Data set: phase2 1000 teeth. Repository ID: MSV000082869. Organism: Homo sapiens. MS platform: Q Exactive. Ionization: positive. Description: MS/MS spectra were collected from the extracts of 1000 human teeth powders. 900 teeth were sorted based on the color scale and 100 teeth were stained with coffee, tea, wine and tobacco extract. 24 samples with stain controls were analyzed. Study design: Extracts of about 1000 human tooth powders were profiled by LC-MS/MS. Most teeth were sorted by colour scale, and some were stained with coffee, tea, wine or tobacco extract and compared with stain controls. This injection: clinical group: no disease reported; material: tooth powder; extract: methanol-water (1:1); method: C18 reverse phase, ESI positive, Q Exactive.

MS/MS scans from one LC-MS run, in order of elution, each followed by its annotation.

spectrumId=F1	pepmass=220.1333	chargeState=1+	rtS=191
113.0597;100% "C6H9O2+"
122.0964;71% "C8H12N+ (C5H6O2 lost)"
148.0757;28% "C9H10NO+ (C4H8O lost)"
220.1315;19% "C13H18NO2+ (precursor)"
202.1225;10% "C13H16NO+ (H2O lost)"
117.0549;5%
120.0807;3%
$$$$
C13H18NO2+; most likely C13H17NO2 as [M+H]+. No structure assigned. Class: Benzene and substituted derivatives. Estimated probability 0.98.

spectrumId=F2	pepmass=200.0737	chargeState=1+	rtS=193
91.0541;100% "C7H7+"
155.0159;99% "C7H7O2S+ (C2H7N lost)"
109.0647;87% "C7H9O+ (C2H5NOS lost)"
124.0518;42% "C7H8O2+•"
106.0412;20% "C7H6O+•"
107.0490;19% "C7H7O+ (C2H7NOS lost)"
119.0603;15%
200.0736;13% "C9H14NO2S+ (precursor)"
144.1017;4%
95.0490;3%
$$$$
Composition C9H14NO2S+; not identified further. Class: Benzene and substituted derivatives. Estimated probability 1.00.

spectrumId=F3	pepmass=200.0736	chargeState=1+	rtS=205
155.0161;100% "C7H7O2S+ (C2H7N lost)"
91.0542;72% "C7H7+"
109.0648;69% "C7H9O+ (C2H5NOS lost)"
124.0519;26% "C7H8O2+•"
119.0603;17%
107.0491;12% "C7H7O+ (C2H7NOS lost)"
200.0726;9% "C9H14NO2S+ (precursor)"
106.0413;9%
95.0491;4%
$$$$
Composition C9H14NO2S+; not identified further. Class: Benzene and substituted derivatives. Estimated probability 1.00.

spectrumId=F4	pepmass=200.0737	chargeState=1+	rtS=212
155.0161;100% "C7H7O2S+ (C2H7N lost)"
109.0648;71% "C7H9O+ (C2H5NOS lost)"
91.0542;71% "C7H7+"
124.0519;27% "C7H8O2+•"
119.0604;16%
107.0491;10% "C7H7O+ (C2H7NOS lost)"
106.0413;9%
105.0699;4%
95.0492;3%
$$$$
Composition C9H14NO2S+; not identified further. Class: Benzene and substituted derivatives. Estimated probability 1.00.

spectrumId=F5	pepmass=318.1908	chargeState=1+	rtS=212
127.0753;100% "C7H11O2+"
213.1122;89% "C11H17O4+"
301.1641;34% "C15H25O6+ (NH3 lost)"
151.0752;27% "C9H11O2+"
99.0804;18% "C6H11O+"
133.0860;16% "C6H13O3+"
123.0804;15% "C8H11O+"
89.0597;15% "C4H9O2+"
233.1022;13% "C10H17O6+ (C5H11N lost)"
195.1016;12%
$$$$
C15H28NO6+; most likely C15H24O6 as [M+NH4]+. No structure assigned. Estimated probability 0.80.

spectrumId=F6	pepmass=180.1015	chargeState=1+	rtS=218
180.1015;100% "C10H14NO2+ (precursor)"
152.0703;83% "C8H10NO2+ (C2H4 lost)"
137.0468;26% "C7H7NO2+•"
165.0781;24% "C9H11NO2+•"
120.0441;5% "C7H6NO+ (C3H8O lost)"
$$$$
Composition C10H14NO2+; not identified further. Class: Benzene and substituted derivatives. Estimated probability 1.00.

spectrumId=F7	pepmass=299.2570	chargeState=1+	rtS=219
141.1272;100% "C9H17O+"
81.0699;93% "C6H9+"
97.1011;72% "C7H13+"
95.0855;60% "C7H11+"
83.0856;59% "C6H11+"
123.1167;57% "C9H15+"
109.1011;46% "C8H13+"
245.2260;45% "C18H29+ (3 H2O lost)"
111.1167;41% "C8H15+"
299.2575;38% "C18H35O3+ (precursor)"
$$$$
Composition C18H35O3+; not identified further. Estimated probability 1.00.

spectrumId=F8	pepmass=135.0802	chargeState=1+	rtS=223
107.0854;100% "C8H11+ (CO lost)"
135.0803;12% "C9H11O+ (precursor)"
105.0699;11% "C8H9+ (CH2O lost)"
91.0542;11% "C7H7+ (C2H4O lost)"
109.0647;5% "C7H9O+ (C2H2 lost)"
79.0543;3%
$$$$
Composition C9H11O+; not identified further. Class: Benzene and substituted derivatives. Estimated probability 1.00.

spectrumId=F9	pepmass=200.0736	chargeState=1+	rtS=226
155.0160;100% "C7H7O2S+ (C2H7N lost)"
91.0542;70% "C7H7+"
109.0647;67% "C7H9O+ (C2H5NOS lost)"
124.0518;26% "C7H8O2+•"
119.0603;16%
107.0490;10% "C7H7O+ (C2H7NOS lost)"
106.0413;9%
200.0737;6% "C9H14NO2S+ (precursor)"
128.9507;4%
95.0492;4%
$$$$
Composition C9H14NO2S+; not identified further. Class: Benzene and substituted derivatives. Estimated probability 1.00.

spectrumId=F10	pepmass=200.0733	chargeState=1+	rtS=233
155.0160;100% "C7H7O2S+ (C2H7N lost)"
91.0541;69% "C7H7+"
109.0647;64% "C7H9O+ (C2H5NOS lost)"
124.0518;26% "C7H8O2+•"
119.0603;16%
107.0491;9% "C7H7O+ (C2H7NOS lost)"
106.0412;9%
200.0736;6% "C9H14NO2S+ (precursor)"
146.9611;4%
95.0492;4%
$$$$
Composition C9H14NO2S+; not identified further. Class: Benzene and substituted derivatives. Estimated probability 1.00.

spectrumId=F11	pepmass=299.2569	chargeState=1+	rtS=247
141.1272;100% "C9H17O+"
81.0699;95% "C6H9+"
97.1012;79% "C7H13+"
83.0855;70% "C6H11+"
123.1166;64% "C9H15+"
95.0854;55% "C7H11+"
109.1010;53% "C8H13+"
107.0852;38% "C8H11+"
299.2551;36% "C18H35O3+ (precursor)"
245.2261;36% "C18H29+ (3 H2O lost)"
$$$$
Composition C18H35O3+; not identified further. Estimated probability 1.00.

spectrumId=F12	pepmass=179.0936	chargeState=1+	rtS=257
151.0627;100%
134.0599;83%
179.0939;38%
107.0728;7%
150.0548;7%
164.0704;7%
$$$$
Unassigned.

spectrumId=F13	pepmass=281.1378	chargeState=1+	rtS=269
135.0802;100% "C9H11O+"
107.0854;46% "C8H11+"
83.0492;10% "C5H7O+"
129.0544;10% "C6H9O3+"
85.0284;10% "C4H5O2+"
111.0439;9% "C6H7O2+"
147.0650;8% "C6H11O4+"
119.0854;8% "C9H11+"
91.0389;7% "C3H7O3+"
81.0335;4% "C5H5O+"
$$$$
Composition C15H21O5+; not identified further. Estimated probability 0.99.
Possible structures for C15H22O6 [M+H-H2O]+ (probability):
Cc1ccc(C2OC(CO)C(O)C(C(O)CO)O2)cc1C (0.09)
Cc1ccc(C2OCC(O)C(C(O)C(O)CO)O2)c(C)c1 (0.05)
not listed (0.86)

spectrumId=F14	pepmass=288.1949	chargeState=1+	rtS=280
167.1429;100% "C11H19O+"
242.1900;42% "C17H24N+ (CH2O2 lost)"
260.2005;25% "C17H26NO+ (CO lost)"
200.1431;21% "C14H18N+ (C4H8O2 lost)"
125.0960;10% "C8H13O+"
185.1534;9% "C11H21O2+"
218.1539;8% "C14H20NO+ (C4H6O lost)"
214.1588;7% "C15H20N+ (C3H6O2 lost)"
122.0599;4% "C7H8NO+"
104.0494;4% "C7H6N+"
$$$$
Composition C18H26NO2+; not identified further. Estimated probability 0.99.

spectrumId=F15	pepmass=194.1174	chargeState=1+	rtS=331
194.1175;100% "C11H16NO2+ (precursor)"
135.0440;29% "C8H7O2+ (C3H9N lost)"
166.0863;16% "C9H12NO2+ (C2H4 lost)"
179.0941;8% "C10H13NO2+•"
151.0629;4% "C8H9NO2+•"
107.0492;2% "C7H7O+ (C4H9NO lost)"
122.0315;1%
149.0597;1%
148.0755;1%
122.0964;1%
$$$$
Composition C11H16NO2+; not identified further. Estimated probability 1.00.
Possible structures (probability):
Ethyl 4-(dimethylamino)benzoate, CCOC(=O)c1ccc(N(C)C)cc1 as [M+H]+ (0.24)
2-ethoxy-4-[1-hydroxy-2-(methylamino)ethyl]phenol, CCOc1cc(C(O)CNC)ccc1O as [M+H-H2O]+ (0.07)
not listed (0.69)

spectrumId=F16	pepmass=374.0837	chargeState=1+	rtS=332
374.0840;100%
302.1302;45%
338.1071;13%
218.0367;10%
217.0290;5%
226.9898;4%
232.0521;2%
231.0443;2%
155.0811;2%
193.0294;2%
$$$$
Unassigned.

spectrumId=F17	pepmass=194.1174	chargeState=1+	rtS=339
194.1175;100% "C11H16NO2+ (precursor)"
135.0440;32% "C8H7O2+ (C3H9N lost)"
166.0862;15% "C9H12NO2+ (C2H4 lost)"
179.0941;7% "C10H13NO2+•"
151.0626;3%
107.0489;2% "C7H7O+ (C4H9NO lost)"
$$$$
Composition C11H16NO2+; not identified further. Estimated probability 1.00.
Possible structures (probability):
Ethyl 4-(dimethylamino)benzoate, CCOC(=O)c1ccc(N(C)C)cc1 as [M+H]+ (0.24)
2-ethoxy-4-[1-hydroxy-2-(methylamino)ethyl]phenol, CCOc1cc(C(O)CNC)ccc1O as [M+H-H2O]+ (0.07)
not listed (0.69)

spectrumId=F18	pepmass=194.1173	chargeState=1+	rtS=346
194.1175;100% "C11H16NO2+ (precursor)"
135.0440;35% "C8H7O2+ (C3H9N lost)"
166.0863;13% "C9H12NO2+ (C2H4 lost)"
179.0941;6% "C10H13NO2+•"
151.0629;3%
107.0491;2% "C7H7O+ (C4H9NO lost)"
$$$$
Composition C11H16NO2+; not identified further. Estimated probability 1.00.
Possible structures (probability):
Ethyl 4-(dimethylamino)benzoate, CCOC(=O)c1ccc(N(C)C)cc1 as [M+H]+ (0.24)
2-ethoxy-4-[1-hydroxy-2-(methylamino)ethyl]phenol, CCOc1cc(C(O)CNC)ccc1O as [M+H-H2O]+ (0.07)
not listed (0.69)

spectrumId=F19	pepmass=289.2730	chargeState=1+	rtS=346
85.1012;100% "C6H13+"
90.9766;45%
107.0703;37% "C4H11O3+"
89.0598;32%
220.9344;19%
99.1168;6% "C7H15+"
113.1324;3%
$$$$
C17H37O3+; most likely C17H36O3 as [M+H]+. No structure assigned. Class: Organooxygen compounds. Estimated probability 0.99.
Possible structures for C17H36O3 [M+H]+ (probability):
2-(2-tridecoxyethoxy)ethanol, CCCCCCCCCCCCCOCCOCCO (0.39)
2-[2-(11-methyldodecoxy)ethoxy]ethanol, CC(C)CCCCCCCCCCOCCOCCO (0.04)
CCC(C)CCCCCCCCCOCCOCCO (in silico) (0.03)
not listed (0.54)

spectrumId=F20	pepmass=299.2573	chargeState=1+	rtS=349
81.0700;100% "C6H9+"
141.1273;97% "C9H17O+"
95.0855;97% "C7H11+"
97.1011;88% "C7H13+"
83.0856;80% "C6H11+"
123.1167;75% "C9H15+"
109.1010;71% "C8H13+"
111.1169;53% "C8H15+"
245.2266;48% "C18H29+ (3 H2O lost)"
107.0854;43% "C8H11+"
$$$$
Composition C18H35O3+; not identified further. Estimated probability 1.00.

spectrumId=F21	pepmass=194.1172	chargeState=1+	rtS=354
194.1174;100% "C11H16NO2+ (precursor)"
135.0439;38% "C8H7O2+ (C3H9N lost)"
166.0862;11% "C9H12NO2+ (C2H4 lost)"
179.0939;5% "C10H13NO2+•"
151.0626;3%
107.0488;2% "C7H7O+ (C4H9NO lost)"
149.0596;1%
$$$$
Composition C11H16NO2+; not identified further. Estimated probability 1.00.
Possible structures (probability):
Ethyl 4-(dimethylamino)benzoate, CCOC(=O)c1ccc(N(C)C)cc1 as [M+H]+ (0.24)
2-ethoxy-4-[1-hydroxy-2-(methylamino)ethyl]phenol, CCOc1cc(C(O)CNC)ccc1O as [M+H-H2O]+ (0.07)
not listed (0.69)

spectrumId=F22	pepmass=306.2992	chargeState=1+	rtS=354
107.0702;100% "C4H11O3+"
85.1012;67% "C6H13+"
89.0596;51%
113.0596;34%
289.2728;8% "C17H37O3+ (NH3 lost)"
90.9765;8%
114.0628;7%
99.1168;7% "C7H15+"
115.0642;6%
127.1480;5% "C9H19+"
$$$$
C17H40NO3+; most likely C17H36O3 as [M+NH4]+. No structure assigned. Class: Organooxygen compounds. Estimated probability 0.91.
Possible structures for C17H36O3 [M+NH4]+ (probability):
2-(2-tridecoxyethoxy)ethanol, CCCCCCCCCCCCCOCCOCCO (0.16)
2-[2-(11-methyldodecoxy)ethoxy]ethanol, CC(C)CCCCCCCCCCOCCOCCO (0.08)
CCC(C)CCCCCCCCCOCCOCCO (in silico) (0.03)
not listed (0.73)

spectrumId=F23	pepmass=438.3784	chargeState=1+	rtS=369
89.0597;100%
133.0858;58%
239.1485;50% "C10H23O6+"
421.3527;26% "C23H49O6+ (NH3 lost)"
85.1013;9% "C6H13+"
177.1112;7%
165.0047;5%
237.7444;4%
97.1013;4% "C7H13+"
271.2625;4%
$$$$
C23H52NO6+; most likely C23H48O6 as [M+NH4]+. No structure assigned. Class: Organooxygen compounds. Estimated probability 0.97.
Possible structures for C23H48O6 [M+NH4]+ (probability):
2-[2-[2-[2-(2-tridecoxyethoxy)ethoxy]ethoxy]ethoxy]ethanol, CCCCCCCCCCCCCOCCOCCOCCOCCOCCO (0.30)
not listed (0.70)

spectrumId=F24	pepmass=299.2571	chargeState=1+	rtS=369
141.1272;100% "C9H17O+"
81.0700;86% "C6H9+"
97.1011;66% "C7H13+"
83.0856;61% "C6H11+"
95.0854;54% "C7H11+"
123.1167;53% "C9H15+"
109.1011;47% "C8H13+"
245.2259;42% "C18H29+ (3 H2O lost)"
107.0854;36% "C8H11+"
111.1166;35% "C8H15+"
$$$$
Composition C18H35O3+; not identified further. Estimated probability 1.00.

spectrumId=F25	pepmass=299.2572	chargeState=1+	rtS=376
141.1272;100% "C9H17O+"
81.0700;94% "C6H9+"
97.1011;86% "C7H13+"
83.0856;71% "C6H11+"
95.0854;61% "C7H11+"
123.1166;57% "C9H15+"
245.2261;55% "C18H29+ (3 H2O lost)"
299.2581;52% "C18H35O3+ (precursor)"
109.1011;45% "C8H13+"
111.1167;40% "C8H15+"
$$$$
Composition C18H35O3+; not identified further. Estimated probability 1.00.

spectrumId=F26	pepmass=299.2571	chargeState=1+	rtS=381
141.1272;100% "C9H17O+"
81.0700;96% "C6H9+"
97.1011;79% "C7H13+"
83.0856;66% "C6H11+"
95.0854;62% "C7H11+"
123.1166;55% "C9H15+"
299.2578;49% "C18H35O3+ (precursor)"
245.2262;49% "C18H29+ (3 H2O lost)"
109.1011;48% "C8H13+"
263.2365;44% "C18H31O+ (2 H2O lost)"
$$$$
Composition C18H35O3+; not identified further. Estimated probability 1.00.

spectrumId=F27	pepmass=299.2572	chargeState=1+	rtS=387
81.0699;100% "C6H9+"
141.1272;97% "C9H17O+"
83.0856;71% "C6H11+"
97.1011;68% "C7H13+"
95.0854;63% "C7H11+"
123.1167;54% "C9H15+"
109.1011;43% "C8H13+"
299.2578;40% "C18H35O3+ (precursor)"
245.2262;40% "C18H29+ (3 H2O lost)"
111.1167;38% "C8H15+"
$$$$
Composition C18H35O3+; not identified further. Estimated probability 1.00.

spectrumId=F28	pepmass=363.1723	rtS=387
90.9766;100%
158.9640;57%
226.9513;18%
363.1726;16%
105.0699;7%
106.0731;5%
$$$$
Not annotated.

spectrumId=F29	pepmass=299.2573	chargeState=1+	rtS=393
81.0699;100% "C6H9+"
141.1271;95% "C9H17O+"
83.0855;74% "C6H11+"
97.1011;64% "C7H13+"
123.1167;58% "C9H15+"
95.0854;58% "C7H11+"
299.2578;50% "C18H35O3+ (precursor)"
109.1010;49% "C8H13+"
245.2261;44% "C18H29+ (3 H2O lost)"
263.2365;39% "C18H31O+ (2 H2O lost)"
$$$$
Composition C18H35O3+; not identified further. Estimated probability 1.00.

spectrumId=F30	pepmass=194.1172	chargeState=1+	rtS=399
194.1173;100% "C11H16NO2+ (precursor)"
135.0439;35% "C8H7O2+ (C3H9N lost)"
166.0862;11% "C9H12NO2+ (C2H4 lost)"
179.0935;4% "C10H13NO2+•"
107.0492;2% "C7H7O+ (C4H9NO lost)"
151.0628;2%
$$$$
Composition C11H16NO2+; not identified further. Estimated probability 1.00.
Possible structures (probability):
Ethyl 4-(dimethylamino)benzoate, CCOC(=O)c1ccc(N(C)C)cc1 as [M+H]+ (0.24)
2-ethoxy-4-[1-hydroxy-2-(methylamino)ethyl]phenol, CCOc1cc(C(O)CNC)ccc1O as [M+H-H2O]+ (0.07)
not listed (0.69)
